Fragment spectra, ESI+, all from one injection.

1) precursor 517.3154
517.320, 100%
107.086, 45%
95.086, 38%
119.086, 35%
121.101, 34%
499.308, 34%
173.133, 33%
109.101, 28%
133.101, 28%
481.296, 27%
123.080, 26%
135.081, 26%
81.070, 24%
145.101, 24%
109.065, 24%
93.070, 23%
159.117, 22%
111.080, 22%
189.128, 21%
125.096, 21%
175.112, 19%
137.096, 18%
No annotation. Observed at 4.0 min.

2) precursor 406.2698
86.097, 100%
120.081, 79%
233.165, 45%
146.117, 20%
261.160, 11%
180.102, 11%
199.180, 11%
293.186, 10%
Likely formula C22H35N3O4 ([M+H]+, ion C22H36N3O4+). Class: Polypeptides. Observed at 4.0 min.
Annotated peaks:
- m/z 293.186 C16H25N2O3+
- m/z 261.160 C15H21N2O2+
- m/z 233.165 C14H21N2O+
- m/z 199.180 C11H23N2O+
- m/z 180.102 C10H14NO2+
- m/z 146.117 C7H16NO2+
- m/z 120.081 C8H10N+
- m/z 86.097 C5H12N+

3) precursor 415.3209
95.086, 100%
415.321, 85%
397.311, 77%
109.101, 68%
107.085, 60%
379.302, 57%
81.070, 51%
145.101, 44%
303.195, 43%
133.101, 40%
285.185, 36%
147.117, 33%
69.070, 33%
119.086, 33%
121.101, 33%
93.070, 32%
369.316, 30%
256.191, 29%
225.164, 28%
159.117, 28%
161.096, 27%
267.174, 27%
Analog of 7-Oxocholesterol (CC(C)CCCC(C)C1CCC2C3C(=O)C=C4CC(O)CCC4(C)C3CCC12C); mass difference +13.9793, +O -H2. 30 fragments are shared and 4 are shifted. Likely C27H42O3, observed as [M+H]+. The formula is firmer than the structure. Observed at 3.9 min.
Annotated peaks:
- m/z 415.321 precursor
- m/z 397.311 C27H41O2+ (loss of H2O)
- m/z 285.185 C19H25O2+
- m/z 225.164 C17H21+
- m/z 161.096 C11H13O+
- m/z 119.086 C9H11+
- m/z 109.101 C8H13+
- m/z 107.085 C8H11+
- m/z 95.086 C7H11+
- m/z 93.070 C7H9+
- m/z 81.070 C6H9+
- m/z 69.070 C5H9+

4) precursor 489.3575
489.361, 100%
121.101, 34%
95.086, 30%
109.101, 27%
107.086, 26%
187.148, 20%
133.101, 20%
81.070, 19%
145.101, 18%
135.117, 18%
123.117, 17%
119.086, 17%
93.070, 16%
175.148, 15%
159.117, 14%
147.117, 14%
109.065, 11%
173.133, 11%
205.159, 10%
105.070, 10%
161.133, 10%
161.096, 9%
Unknown. Observed at 4.1 min.

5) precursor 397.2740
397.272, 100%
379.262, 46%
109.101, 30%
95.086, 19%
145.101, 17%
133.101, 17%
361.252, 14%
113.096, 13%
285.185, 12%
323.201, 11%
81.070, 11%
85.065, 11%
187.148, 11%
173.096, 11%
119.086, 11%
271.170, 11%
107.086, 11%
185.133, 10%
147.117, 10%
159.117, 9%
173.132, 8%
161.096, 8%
Composition C26H37O3+; not identified further. Observed at 4.2 min.
Annotated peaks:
- m/z 397.272 precursor
- m/z 379.262 C26H35O2+ (loss of H2O)
- m/z 361.252 C26H33O+ (loss of 2 H2O)
- m/z 323.201 C22H27O2+ (loss of C4H10O)
- m/z 285.185 C19H25O2+
- m/z 271.170 C18H23O2+
- m/z 187.148 C14H19+
- m/z 185.133 C14H17+
- m/z 173.132 C13H17+
- m/z 173.096 C12H13O+
- m/z 161.096 C11H13O+
- m/z 119.086 C9H11+
- m/z 113.096 C7H13O+
- m/z 109.101 C8H13+
- m/z 107.086 C8H11+
- m/z 95.086 C7H11+
- m/z 85.065 C5H9O+
- m/z 81.070 C6H9+

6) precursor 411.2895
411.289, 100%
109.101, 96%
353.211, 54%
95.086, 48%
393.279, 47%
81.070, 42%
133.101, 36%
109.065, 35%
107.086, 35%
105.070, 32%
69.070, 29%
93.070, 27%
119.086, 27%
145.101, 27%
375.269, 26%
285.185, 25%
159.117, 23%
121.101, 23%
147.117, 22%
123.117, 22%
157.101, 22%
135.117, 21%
Composition C27H39O3+; not identified further. Observed at 4.1 min.
Annotated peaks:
- m/z 411.289 precursor
- m/z 393.279 C27H37O2+ (loss of H2O)
- m/z 375.269 C27H35O+ (loss of 2 H2O)
- m/z 353.211 C23H29O3+ (loss of C4H10)
- m/z 285.185 C19H25O2+
- m/z 157.101 C12H13+
- m/z 123.117 C9H15+
- m/z 119.086 C9H11+
- m/z 109.101 C8H13+
- m/z 109.065 C7H9O+
- m/z 107.086 C8H11+
- m/z 105.070 C8H9+
- m/z 95.086 C7H11+
- m/z 93.070 C7H9+
- m/z 81.070 C6H9+
- m/z 69.070 C5H9+

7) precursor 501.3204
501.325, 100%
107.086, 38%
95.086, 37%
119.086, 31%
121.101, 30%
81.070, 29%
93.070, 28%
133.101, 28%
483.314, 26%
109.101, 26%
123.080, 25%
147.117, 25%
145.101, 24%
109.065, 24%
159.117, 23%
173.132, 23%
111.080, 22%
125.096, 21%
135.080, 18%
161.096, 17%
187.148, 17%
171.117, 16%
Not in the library, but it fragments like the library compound (CC1(C(=O)O)CCC2(C)CCC3(C)C(=C2C1)CC(=O)C1C2(C)CCC(=O)C(C)(C)C2CCC13C) offset by +31.9898 = +O2. (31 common, 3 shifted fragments) Likely C30H44O6, observed as [M+H]+. The link is tentative. Observed at 4.2 min.
Annotated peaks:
- m/z 501.325 precursor
- m/z 187.148 C14H19+
- m/z 173.132 C13H17+
- m/z 171.117 C13H15+
- m/z 161.096 C11H13O+
- m/z 135.080 C9H11O+
- m/z 123.080 C8H11O+
- m/z 119.086 C9H11+
- m/z 109.101 C8H13+
- m/z 109.065 C7H9O+
- m/z 107.086 C8H11+
- m/z 95.086 C7H11+
- m/z 93.070 C7H9+
- m/z 81.070 C6H9+

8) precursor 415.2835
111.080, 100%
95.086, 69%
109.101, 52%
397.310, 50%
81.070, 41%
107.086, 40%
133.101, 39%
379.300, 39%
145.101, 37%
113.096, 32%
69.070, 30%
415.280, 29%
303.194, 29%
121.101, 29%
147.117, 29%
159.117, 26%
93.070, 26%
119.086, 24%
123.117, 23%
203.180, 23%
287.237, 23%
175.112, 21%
Composition C26H39O4+; not identified further. Observed at 4.0 min.
Annotated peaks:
- m/z 287.237 C20H31O+
- m/z 203.180 C15H23+
- m/z 175.112 C12H15O+
- m/z 123.117 C9H15+
- m/z 119.086 C9H11+
- m/z 113.096 C7H13O+
- m/z 111.080 C7H11O+
- m/z 109.101 C8H13+
- m/z 107.086 C8H11+
- m/z 95.086 C7H11+
- m/z 93.070 C7H9+
- m/z 81.070 C6H9+
- m/z 69.070 C5H9+

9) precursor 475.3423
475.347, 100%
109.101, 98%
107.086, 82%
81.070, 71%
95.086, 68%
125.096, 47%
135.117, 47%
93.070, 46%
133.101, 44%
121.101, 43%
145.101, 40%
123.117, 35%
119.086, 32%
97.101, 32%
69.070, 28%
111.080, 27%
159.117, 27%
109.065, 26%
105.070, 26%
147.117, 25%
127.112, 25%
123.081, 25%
Unknown. Observed at 3.8 min.

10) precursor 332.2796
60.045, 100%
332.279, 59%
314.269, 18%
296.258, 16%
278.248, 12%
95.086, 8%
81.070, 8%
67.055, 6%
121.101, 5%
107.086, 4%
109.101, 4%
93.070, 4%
Likely formula C18H37NO4 ([M+H]+, ion C18H38NO4+). Observed at 4.1 min.
Candidates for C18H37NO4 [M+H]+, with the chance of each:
- OCC(O)CCCCCCCCCCC1CCC(O)C(CO)N1 0.14
- not listed 0.86
Annotated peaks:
- m/z 332.279 precursor
- m/z 314.269 C18H36NO3+ (loss of H2O)
- m/z 296.258 C18H34NO2+ (loss of 2 H2O)
- m/z 278.248 C18H32NO+ (loss of 3 H2O)
- m/z 109.101 C8H13+
- m/z 107.086 C8H11+
- m/z 95.086 C7H11+
- m/z 93.070 C7H9+
- m/z 81.070 C6H9+
- m/z 67.055 C5H7+
- m/z 60.045 C2H6NO+

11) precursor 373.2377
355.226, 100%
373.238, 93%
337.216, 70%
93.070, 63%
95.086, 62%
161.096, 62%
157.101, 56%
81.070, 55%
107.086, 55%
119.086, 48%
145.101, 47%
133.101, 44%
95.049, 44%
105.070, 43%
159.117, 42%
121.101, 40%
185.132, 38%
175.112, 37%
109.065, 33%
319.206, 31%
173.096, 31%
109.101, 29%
Level 4: C23H33O4+. Observed at 4.0 min.
Annotated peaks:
- m/z 373.238 precursor
- m/z 355.226 C23H31O3+ (loss of H2O)
- m/z 337.216 C23H29O2+ (loss of 2 H2O)
- m/z 319.206 C23H27O+ (loss of 3 H2O)
- m/z 185.132 C14H17+
- m/z 175.112 C12H15O+
- m/z 173.096 C12H13O+
- m/z 161.096 C11H13O+
- m/z 157.101 C12H13+
- m/z 119.086 C9H11+
- m/z 109.101 C8H13+
- m/z 109.065 C7H9O+
- m/z 107.086 C8H11+
- m/z 105.070 C8H9+
- m/z 95.086 C7H11+
- m/z 95.049 C6H7O+
- m/z 93.070 C7H9+
- m/z 81.070 C6H9+

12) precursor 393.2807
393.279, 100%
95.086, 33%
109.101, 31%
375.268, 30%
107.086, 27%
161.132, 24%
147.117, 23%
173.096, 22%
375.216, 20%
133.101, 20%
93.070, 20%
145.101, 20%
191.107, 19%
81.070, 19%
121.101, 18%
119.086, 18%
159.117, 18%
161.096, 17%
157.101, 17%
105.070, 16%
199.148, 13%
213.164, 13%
Precursor ion composition C27H37O2+; no structure assigned. Observed at 3.9 min.
Annotated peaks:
- m/z 393.279 precursor
- m/z 375.268 C27H35O+ (loss of H2O)
- m/z 213.164 C16H21+
- m/z 199.148 C15H19+
- m/z 191.107 C12H15O2+
- m/z 173.096 C12H13O+
- m/z 161.132 C12H17+
- m/z 161.096 C11H13O+
- m/z 157.101 C12H13+
- m/z 119.086 C9H11+
- m/z 109.101 C8H13+
- m/z 107.086 C8H11+
- m/z 105.070 C8H9+
- m/z 95.086 C7H11+
- m/z 93.070 C7H9+
- m/z 81.070 C6H9+

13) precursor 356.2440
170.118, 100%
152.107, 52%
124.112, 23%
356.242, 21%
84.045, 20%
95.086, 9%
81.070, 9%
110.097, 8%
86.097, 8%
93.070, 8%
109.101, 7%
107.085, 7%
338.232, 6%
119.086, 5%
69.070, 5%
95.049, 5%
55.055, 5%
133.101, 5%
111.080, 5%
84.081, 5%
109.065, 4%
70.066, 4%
Tentative composition C19H34NO5+. Observed at 3.9 min.
Annotated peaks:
- m/z 356.242 precursor
- m/z 338.232 C19H32NO4+ (loss of H2O)
- m/z 170.118 C9H16NO2+
- m/z 152.107 C9H14NO+
- m/z 124.112 C8H14N+
- m/z 119.086 C9H11+
- m/z 111.080 C7H11O+
- m/z 110.097 C7H12N+
- m/z 109.101 C8H13+
- m/z 109.065 C7H9O+
- m/z 107.085 C8H11+
- m/z 95.086 C7H11+
- m/z 95.049 C6H7O+
- m/z 93.070 C7H9+
- m/z 86.097 C5H12N+
- m/z 84.081 C5H10N+
- m/z 84.045 C4H6NO+
- m/z 81.070 C6H9+
- m/z 70.066 C4H8N+
- m/z 69.070 C5H9+
- m/z 55.055 C4H7+

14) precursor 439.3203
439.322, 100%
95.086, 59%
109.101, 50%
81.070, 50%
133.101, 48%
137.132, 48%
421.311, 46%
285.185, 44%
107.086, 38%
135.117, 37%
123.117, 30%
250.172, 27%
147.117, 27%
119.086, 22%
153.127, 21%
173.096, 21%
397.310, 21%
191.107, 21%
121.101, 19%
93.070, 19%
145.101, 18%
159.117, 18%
Composition C29H43O3+; not identified further. Observed at 4.2 min.
Annotated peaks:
- m/z 439.322 precursor
- m/z 421.311 C29H41O2+ (loss of H2O)
- m/z 397.310 C27H41O2+ (loss of C2H2O)
- m/z 285.185 C19H25O2+
- m/z 250.172 C19H22+•
- m/z 191.107 C12H15O2+
- m/z 173.096 C12H13O+
- m/z 153.127 C10H17O+
- m/z 137.132 C10H17+
- m/z 123.117 C9H15+
- m/z 119.086 C9H11+
- m/z 109.101 C8H13+
- m/z 107.086 C8H11+
- m/z 95.086 C7H11+
- m/z 93.070 C7H9+
- m/z 81.070 C6H9+

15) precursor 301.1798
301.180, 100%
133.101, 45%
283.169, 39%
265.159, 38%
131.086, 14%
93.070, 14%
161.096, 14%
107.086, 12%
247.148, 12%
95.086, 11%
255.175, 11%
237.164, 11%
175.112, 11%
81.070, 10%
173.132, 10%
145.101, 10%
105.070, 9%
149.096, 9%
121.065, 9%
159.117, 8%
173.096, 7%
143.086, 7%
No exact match. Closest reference: 3,8,12,16-tetramethyl-7,18-dioxatricyclo[13.3.0.06,8]octadeca-2,11,15-trien-17-one, CC1=CCCC2(C)OC2CCC(C)=CC2OC(=O)C(C)=C2CC1 ([M+H]+ 317.2111), shifted by -16.0313 (-CH4). (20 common, 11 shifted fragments) That gives C19H24O3 ([M+H]+). The scaffold is a hypothesis. Observed at 3.8 min.
Annotated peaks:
- m/z 301.180 precursor
- m/z 283.169 C19H23O2+ (loss of H2O)
- m/z 265.159 C19H21O+ (loss of 2 H2O)
- m/z 255.175 C18H23O+ (loss of CH2O2)
- m/z 247.148 C19H19+ (loss of 3 H2O)
- m/z 237.164 C18H21+ (loss of CH2O2 + H2O)
- m/z 175.112 C12H15O+
- m/z 173.132 C13H17+
- m/z 173.096 C12H13O+
- m/z 161.096 C11H13O+
- m/z 149.096 C10H13O+
- m/z 143.086 C11H11+
- m/z 107.086 C8H11+
- m/z 105.070 C8H9+
- m/z 95.086 C7H11+
- m/z 93.070 C7H9+
- m/z 81.070 C6H9+

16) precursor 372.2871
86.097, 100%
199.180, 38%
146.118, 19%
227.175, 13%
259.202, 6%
Likely formula C19H37N3O4 ([M+H]+, ion C19H38N3O4+). Observed at 3.8 min.
Annotated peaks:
- m/z 259.202 C13H27N2O3+
- m/z 227.175 C12H23N2O2+
- m/z 199.180 C11H23N2O+
- m/z 146.118 C7H16NO2+
- m/z 86.097 C5H12N+

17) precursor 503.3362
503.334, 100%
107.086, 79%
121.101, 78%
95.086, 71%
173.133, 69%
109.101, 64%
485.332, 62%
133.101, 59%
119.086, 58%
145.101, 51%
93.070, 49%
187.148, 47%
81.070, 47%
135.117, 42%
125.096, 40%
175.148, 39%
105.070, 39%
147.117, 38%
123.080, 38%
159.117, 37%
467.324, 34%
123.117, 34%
Composition C30H47O6+; not identified further. Observed at 4.2 min.
Annotated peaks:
- m/z 503.334 precursor
- m/z 187.148 C14H19+
- m/z 175.148 C13H19+
- m/z 173.133 C13H17+
- m/z 125.096 C8H13O+
- m/z 123.117 C9H15+
- m/z 123.080 C8H11O+
- m/z 119.086 C9H11+
- m/z 109.101 C8H13+
- m/z 107.086 C8H11+
- m/z 105.070 C8H9+
- m/z 95.086 C7H11+
- m/z 93.070 C7H9+
- m/z 81.070 C6H9+

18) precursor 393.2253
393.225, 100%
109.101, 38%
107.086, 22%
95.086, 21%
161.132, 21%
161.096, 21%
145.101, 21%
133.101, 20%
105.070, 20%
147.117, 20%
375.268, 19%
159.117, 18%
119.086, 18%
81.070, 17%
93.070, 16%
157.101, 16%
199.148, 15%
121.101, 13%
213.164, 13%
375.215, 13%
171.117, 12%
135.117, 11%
Likely formula C20H34O6 ([M+Na]+, ion C20H34NaO6+). Observed at 4.0 min.
Annotated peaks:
- m/z 393.225 precursor
- m/z 375.215 C20H32NaO5+ (loss of H2O)
- m/z 213.164 C16H21+
- m/z 199.148 C15H19+
- m/z 171.117 C13H15+
- m/z 161.132 C12H17+
- m/z 161.096 C11H13O+
- m/z 157.101 C12H13+
- m/z 119.086 C9H11+
- m/z 109.101 C8H13+
- m/z 107.086 C8H11+
- m/z 105.070 C8H9+
- m/z 95.086 C7H11+
- m/z 93.070 C7H9+
- m/z 81.070 C6H9+

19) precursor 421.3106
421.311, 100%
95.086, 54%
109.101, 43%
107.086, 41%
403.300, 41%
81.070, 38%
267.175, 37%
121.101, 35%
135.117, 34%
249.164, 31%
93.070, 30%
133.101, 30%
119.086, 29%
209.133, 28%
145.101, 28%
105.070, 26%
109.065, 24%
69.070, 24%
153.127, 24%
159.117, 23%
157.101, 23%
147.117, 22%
Composition C29H41O2+; not identified further. Observed at 3.9 min.
Annotated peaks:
- m/z 421.311 precursor
- m/z 403.300 C29H39O+ (loss of H2O)
- m/z 267.175 C19H23O+
- m/z 249.164 C19H21+
- m/z 209.133 C16H17+
- m/z 157.101 C12H13+
- m/z 153.127 C10H17O+
- m/z 119.086 C9H11+
- m/z 109.101 C8H13+
- m/z 109.065 C7H9O+
- m/z 107.086 C8H11+
- m/z 105.070 C8H9+
- m/z 95.086 C7H11+
- m/z 93.070 C7H9+
- m/z 81.070 C6H9+
- m/z 69.070 C5H9+

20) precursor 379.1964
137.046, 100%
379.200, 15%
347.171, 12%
Not annotated. Observed at 3.8 min.

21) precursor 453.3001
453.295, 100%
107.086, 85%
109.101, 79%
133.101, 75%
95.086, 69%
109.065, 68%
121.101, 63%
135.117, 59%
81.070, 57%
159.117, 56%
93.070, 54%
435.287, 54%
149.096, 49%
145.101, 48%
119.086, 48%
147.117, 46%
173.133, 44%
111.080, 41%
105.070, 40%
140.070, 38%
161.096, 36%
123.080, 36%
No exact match. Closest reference: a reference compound, CC1(C(=O)O)CCC2(C)CCC3(C)C(=C2C1)CC(=O)C1C2(C)CCC(=O)C(C)(C)C2CCC13C ([M+H]+ 469.3312), shifted by -16.0313 (-CH4). (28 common, 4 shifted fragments) Likely C29H40O4, observed as [M+H]+. Treat the relationship as a lead only. Observed at 4.0 min.
Annotated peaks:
- m/z 453.295 precursor
- m/z 173.133 C13H17+
- m/z 161.096 C11H13O+
- m/z 149.096 C10H13O+
- m/z 123.080 C8H11O+
- m/z 119.086 C9H11+
- m/z 109.101 C8H13+
- m/z 109.065 C7H9O+
- m/z 107.086 C8H11+
- m/z 105.070 C8H9+
- m/z 95.086 C7H11+
- m/z 93.070 C7H9+
- m/z 81.070 C6H9+

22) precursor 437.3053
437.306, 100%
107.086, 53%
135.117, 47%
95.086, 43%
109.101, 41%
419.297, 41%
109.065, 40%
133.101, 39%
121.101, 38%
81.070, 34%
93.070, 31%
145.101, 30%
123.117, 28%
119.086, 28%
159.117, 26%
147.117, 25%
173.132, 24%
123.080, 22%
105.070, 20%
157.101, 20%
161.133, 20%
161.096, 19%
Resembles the [M+H-H2O]+ spectrum of enoxolone (CC1(C(=O)O)CCC2(C)CCC3(C)C(=CC(=O)C4C5(C)CCC(O)C(C)(C)C5CCC43C)C2C1, m/z 453.3363); the precursor differs by -CH4. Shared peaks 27, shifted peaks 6. Ion formula C29H41O3+. The link is tentative. Observed at 4.2 min.
Annotated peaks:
- m/z 437.306 precursor
- m/z 173.132 C13H17+
- m/z 161.133 C12H17+
- m/z 161.096 C11H13O+
- m/z 157.101 C12H13+
- m/z 123.117 C9H15+
- m/z 119.086 C9H11+
- m/z 109.101 C8H13+
- m/z 109.065 C7H9O+
- m/z 107.086 C8H11+
- m/z 105.070 C8H9+
- m/z 95.086 C7H11+
- m/z 93.070 C7H9+
- m/z 81.070 C6H9+

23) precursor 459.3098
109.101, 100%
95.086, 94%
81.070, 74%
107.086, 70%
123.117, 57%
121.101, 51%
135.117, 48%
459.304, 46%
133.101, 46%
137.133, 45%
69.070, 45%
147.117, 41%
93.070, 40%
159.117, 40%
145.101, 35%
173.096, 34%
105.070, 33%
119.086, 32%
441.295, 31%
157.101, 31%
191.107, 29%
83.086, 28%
Composition C28H43O5+; not identified further. Observed at 4.2 min.
Annotated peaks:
- m/z 191.107 C12H15O2+
- m/z 173.096 C12H13O+
- m/z 157.101 C12H13+
- m/z 137.133 C10H17+
- m/z 123.117 C9H15+
- m/z 119.086 C9H11+
- m/z 109.101 C8H13+
- m/z 107.086 C8H11+
- m/z 105.070 C8H9+
- m/z 95.086 C7H11+
- m/z 93.070 C7H9+
- m/z 83.086 C6H11+
- m/z 81.070 C6H9+
- m/z 69.070 C5H9+

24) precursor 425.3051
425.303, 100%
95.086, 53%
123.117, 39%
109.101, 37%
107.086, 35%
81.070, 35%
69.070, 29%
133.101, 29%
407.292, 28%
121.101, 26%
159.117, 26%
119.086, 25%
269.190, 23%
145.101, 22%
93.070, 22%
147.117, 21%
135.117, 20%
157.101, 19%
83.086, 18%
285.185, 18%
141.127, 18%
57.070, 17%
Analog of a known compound (CC(=CCCC(C)C1CCC2(C)C3=CCC4C(C)(C)C(=O)CCC4(C)C3CCC12C)C(=O)O); mass difference -30.0470, -C2H6. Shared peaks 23, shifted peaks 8. Formula C28H40O3, [M+H]+. The scaffold is a hypothesis. Observed at 4.2 min.
Annotated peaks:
- m/z 425.303 precursor
- m/z 157.101 C12H13+
- m/z 123.117 C9H15+
- m/z 119.086 C9H11+
- m/z 109.101 C8H13+
- m/z 107.086 C8H11+
- m/z 95.086 C7H11+
- m/z 93.070 C7H9+
- m/z 83.086 C6H11+
- m/z 81.070 C6H9+
- m/z 69.070 C5H9+

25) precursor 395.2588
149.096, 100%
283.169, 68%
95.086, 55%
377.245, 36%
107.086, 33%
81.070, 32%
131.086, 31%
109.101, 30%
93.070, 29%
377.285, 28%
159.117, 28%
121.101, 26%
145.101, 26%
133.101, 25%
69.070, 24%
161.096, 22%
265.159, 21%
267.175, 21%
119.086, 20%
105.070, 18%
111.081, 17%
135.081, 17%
Unknown. Observed at 3.9 min.

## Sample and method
Source given for the study: environmental samples
Instrument: Q Exactive
Run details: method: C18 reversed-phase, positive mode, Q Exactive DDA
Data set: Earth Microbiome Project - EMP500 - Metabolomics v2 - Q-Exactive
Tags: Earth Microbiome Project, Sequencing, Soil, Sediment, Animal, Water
